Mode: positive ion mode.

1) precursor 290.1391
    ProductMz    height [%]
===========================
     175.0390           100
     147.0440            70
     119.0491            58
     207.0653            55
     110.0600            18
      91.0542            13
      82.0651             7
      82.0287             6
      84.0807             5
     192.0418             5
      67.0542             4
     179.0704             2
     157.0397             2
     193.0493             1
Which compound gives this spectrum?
Likely formula C16H19NO4 ([M+H]+, ion C16H20NO4+). (p = 0.90). Elutes at 458 s.
Chance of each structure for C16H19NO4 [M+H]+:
COc1cc(C=CC(=O)N2C=CCCC2)cc(OC)c1O (in silico): 0.16
none of these: 0.84
Assigned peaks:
207.0653 C11H11O4+ loss of C5H9N
175.0390 C10H7O3+
147.0440 C9H7O2+
119.0491 C8H7O+
110.0600 C6H8NO+
91.0542 C7H7+
84.0807 C5H10N+
82.0651 C5H8N+
82.0287 C4H4NO+
67.0542 C5H7+

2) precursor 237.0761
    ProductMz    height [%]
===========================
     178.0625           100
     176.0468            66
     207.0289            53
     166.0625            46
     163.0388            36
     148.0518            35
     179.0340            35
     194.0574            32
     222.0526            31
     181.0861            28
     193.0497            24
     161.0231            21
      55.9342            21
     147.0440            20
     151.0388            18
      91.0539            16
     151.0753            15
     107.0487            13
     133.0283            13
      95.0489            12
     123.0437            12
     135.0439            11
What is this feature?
Composition C12H13O5+; not identified further. (p = 1.00). Elutes at 463 s.
Assigned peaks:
222.0526 C11H10O5+•
207.0289 C10H7O5+ loss of C2H6
194.0574 C10H10O4+•
193.0497 C10H9O4+ loss of C2H4O
181.0861 C10H13O3+ loss of C2O2
179.0340 C9H7O4+ loss of C3H6O
178.0625 C10H10O3+•
176.0468 C10H8O3+•
166.0625 C9H10O3+•
163.0388 C9H7O3+ loss of C3H6O2
161.0231 C9H5O3+ loss of C3H8O2
151.0753 C9H11O2+ loss of C3H2O3
151.0388 C8H7O3+ loss of C4H6O2
148.0518 C9H8O2+•
147.0440 C9H7O2+ loss of C3H6O3
135.0439 C8H7O2+
133.0283 C8H5O2+
123.0437 C7H7O2+
107.0487 C7H7O+
95.0489 C6H7O+
91.0539 C7H7+

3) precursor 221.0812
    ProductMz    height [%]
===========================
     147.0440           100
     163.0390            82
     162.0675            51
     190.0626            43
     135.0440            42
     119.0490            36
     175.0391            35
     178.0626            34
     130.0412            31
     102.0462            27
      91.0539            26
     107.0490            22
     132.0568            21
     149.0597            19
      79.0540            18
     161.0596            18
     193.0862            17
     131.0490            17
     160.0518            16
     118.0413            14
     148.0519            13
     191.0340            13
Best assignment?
Composition C12H13O4+; not identified further. Likely class: Cinnamic acids and derivatives. (p = 1.00). Elutes at 406 s.
Assigned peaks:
193.0862 C11H13O3+ loss of CO
191.0340 C10H7O4+ loss of C2H6
190.0626 C11H10O3+•
178.0626 C10H10O3+•
175.0391 C10H7O3+ loss of C2H6O
163.0390 C9H7O3+ loss of C3H6O
162.0675 C10H10O2+•
161.0596 C10H9O2+ loss of C2H4O2
160.0518 C10H8O2+•
149.0597 C9H9O2+ loss of C3H4O2
148.0519 C9H8O2+•
147.0440 C9H7O2+ loss of C3H6O2
135.0440 C8H7O2+ loss of C4H6O2
132.0568 C9H8O+•
131.0490 C9H7O+ loss of C3H6O3
130.0412 C9H6O+•
119.0490 C8H7O+
118.0413 C8H6O+•
107.0490 C7H7O+
102.0462 C8H6+•
91.0539 C7H7+
79.0540 C6H7+

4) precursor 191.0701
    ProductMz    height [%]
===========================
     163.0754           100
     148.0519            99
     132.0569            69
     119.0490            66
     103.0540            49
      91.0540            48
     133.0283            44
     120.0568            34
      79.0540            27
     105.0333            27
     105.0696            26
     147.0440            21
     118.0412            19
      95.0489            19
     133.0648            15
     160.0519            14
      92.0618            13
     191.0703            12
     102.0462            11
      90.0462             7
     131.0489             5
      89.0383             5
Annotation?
Composition C11H11O3+; not identified further. Likely class: Cinnamic acids and derivatives. (p = 1.00). Elutes at 475 s.
Assigned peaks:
191.0703 precursor
163.0754 C10H11O2+ loss of CO
160.0519 C10H8O2+•
148.0519 C9H8O2+•
147.0440 C9H7O2+ loss of C2H4O
133.0648 C9H9O+ loss of C2H2O2
133.0283 C8H5O2+ loss of C3H6O
132.0569 C9H8O+•
131.0489 C9H7O+ loss of C2H4O2
120.0568 C8H8O+•
119.0490 C8H7O+ loss of C3H4O2
118.0412 C8H6O+•
105.0696 C8H9+ loss of C3H2O3
105.0333 C7H5O+ loss of C4H6O2
103.0540 C8H7+ loss of C3H4O3
102.0462 C8H6+•
95.0489 C6H7O+ loss of C5H4O2
92.0618 C7H8+•
91.0540 C7H7+
89.0383 C7H5+
79.0540 C6H7+

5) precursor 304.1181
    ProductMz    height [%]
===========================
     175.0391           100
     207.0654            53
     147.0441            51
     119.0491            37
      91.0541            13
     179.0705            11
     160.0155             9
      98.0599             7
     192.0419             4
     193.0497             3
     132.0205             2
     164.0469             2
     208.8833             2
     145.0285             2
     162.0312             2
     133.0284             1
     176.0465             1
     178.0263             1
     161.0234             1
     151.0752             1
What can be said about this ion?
Composition C16H18NO5+; not identified further. (p = 1.00). Elutes at 428 s.
Assigned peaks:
207.0654 C11H11O4+ loss of C5H7NO
179.0705 C10H11O3+
175.0391 C10H7O3+
147.0441 C9H7O2+
119.0491 C8H7O+
98.0599 C5H8NO+
91.0541 C7H7+

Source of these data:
Sample origin: Piper
Instrument: Orbitrap ID-X
Preparation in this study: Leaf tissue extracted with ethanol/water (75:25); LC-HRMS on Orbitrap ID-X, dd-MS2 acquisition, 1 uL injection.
Extract: ethanol/water 75:25
Material: leaf
Method: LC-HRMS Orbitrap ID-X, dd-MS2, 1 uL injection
Study: Piper Plants LC-HRMS Screening
MassIVE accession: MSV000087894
